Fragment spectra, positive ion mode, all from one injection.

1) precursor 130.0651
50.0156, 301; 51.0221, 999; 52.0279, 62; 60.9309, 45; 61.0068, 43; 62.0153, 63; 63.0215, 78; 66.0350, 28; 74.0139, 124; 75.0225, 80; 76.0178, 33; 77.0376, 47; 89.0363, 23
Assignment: [M+H]+, C9H7N, c1ccc2ncccc2c1, Quinoline [level 2]. (Organoheterocyclic compounds / Quinolines and derivatives). It comes off at 1.3 min.

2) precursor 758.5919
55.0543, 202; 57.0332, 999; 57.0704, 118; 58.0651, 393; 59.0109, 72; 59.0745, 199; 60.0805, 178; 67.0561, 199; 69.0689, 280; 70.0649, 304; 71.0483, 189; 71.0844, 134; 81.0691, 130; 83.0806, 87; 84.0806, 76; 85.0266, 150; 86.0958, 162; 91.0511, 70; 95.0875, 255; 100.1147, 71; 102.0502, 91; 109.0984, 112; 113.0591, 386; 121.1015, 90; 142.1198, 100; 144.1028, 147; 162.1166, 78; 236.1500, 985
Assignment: Fragment formulas: 236.1500 C10H22NO5+, 113.0591 C6H9O2+, 70.0649 C4H8N+, 69.0689 C5H9+, 58.0651 C3H8N+, 57.0332 C3H5O+. DGTS or DGTA betaine lipid; DGTS 36:5; C46H79NO7; [M+H]+. It comes off at 2.1 min.

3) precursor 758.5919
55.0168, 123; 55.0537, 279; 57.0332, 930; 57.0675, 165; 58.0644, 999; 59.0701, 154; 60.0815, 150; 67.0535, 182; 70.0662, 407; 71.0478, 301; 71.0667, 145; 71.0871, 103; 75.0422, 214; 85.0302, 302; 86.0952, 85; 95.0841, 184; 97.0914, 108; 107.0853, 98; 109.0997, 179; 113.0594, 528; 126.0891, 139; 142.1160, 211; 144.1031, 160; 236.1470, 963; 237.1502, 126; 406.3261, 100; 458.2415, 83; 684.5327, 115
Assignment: Main product ions: 236.1470 C10H22NO5+, 58.0644 C3H8N+. Level 3: DGTS 36:5 | C46H79NO7 | [M+H]+. It comes off at 2.2 min.

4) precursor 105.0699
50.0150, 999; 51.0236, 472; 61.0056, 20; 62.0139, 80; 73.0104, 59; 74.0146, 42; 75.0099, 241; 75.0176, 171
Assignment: Ion formula C8H9+; adduct and structure open. (p = 1.00). It comes off at 1.4 min.

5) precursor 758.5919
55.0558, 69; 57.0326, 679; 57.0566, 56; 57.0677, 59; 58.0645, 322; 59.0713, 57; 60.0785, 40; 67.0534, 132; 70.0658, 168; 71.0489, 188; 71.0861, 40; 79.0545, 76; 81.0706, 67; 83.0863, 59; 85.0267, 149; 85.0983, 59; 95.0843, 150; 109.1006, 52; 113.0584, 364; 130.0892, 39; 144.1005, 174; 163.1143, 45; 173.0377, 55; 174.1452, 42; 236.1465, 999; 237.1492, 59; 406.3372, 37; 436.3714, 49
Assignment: [M+H]+ of DGTS 36:5, C46H79NO7 (rule-based lipid annotation). It comes off at 2.1 min.

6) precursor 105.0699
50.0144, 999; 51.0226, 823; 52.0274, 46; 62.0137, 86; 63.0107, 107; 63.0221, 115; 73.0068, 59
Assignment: Ion formula C8H9+; adduct and structure open. (p = 1.00). It comes off at 1.4 min.

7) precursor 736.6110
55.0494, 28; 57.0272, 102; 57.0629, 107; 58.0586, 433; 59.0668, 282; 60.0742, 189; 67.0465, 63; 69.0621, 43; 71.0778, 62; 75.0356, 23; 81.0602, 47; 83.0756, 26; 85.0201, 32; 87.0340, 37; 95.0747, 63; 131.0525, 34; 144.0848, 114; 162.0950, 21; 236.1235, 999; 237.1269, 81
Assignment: Not annotated. It comes off at 1.8 min.

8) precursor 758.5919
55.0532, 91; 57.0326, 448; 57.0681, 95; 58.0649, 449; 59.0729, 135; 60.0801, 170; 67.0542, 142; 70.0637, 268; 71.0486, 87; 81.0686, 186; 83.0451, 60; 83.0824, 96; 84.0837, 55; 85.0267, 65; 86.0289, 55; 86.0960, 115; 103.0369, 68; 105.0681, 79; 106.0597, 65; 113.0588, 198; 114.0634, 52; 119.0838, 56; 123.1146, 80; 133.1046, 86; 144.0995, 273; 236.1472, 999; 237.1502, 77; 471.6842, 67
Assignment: Fragments: 236.1472 C10H22NO5+, 58.0649 C3H8N+. [M+H]+ of DGTS 36:5, C46H79NO7 (rule-based lipid annotation). It comes off at 2.2 min.

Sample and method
Sample origin: Antarctic bacteria
Acquired on: Agilent QTOF
Study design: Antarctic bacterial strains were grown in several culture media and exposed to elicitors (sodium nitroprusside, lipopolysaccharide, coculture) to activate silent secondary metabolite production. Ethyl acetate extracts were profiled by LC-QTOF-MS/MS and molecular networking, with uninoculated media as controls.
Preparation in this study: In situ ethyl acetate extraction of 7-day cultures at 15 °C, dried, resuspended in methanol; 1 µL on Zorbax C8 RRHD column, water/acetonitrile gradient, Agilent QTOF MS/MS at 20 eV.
This injection: medium: M2
Project: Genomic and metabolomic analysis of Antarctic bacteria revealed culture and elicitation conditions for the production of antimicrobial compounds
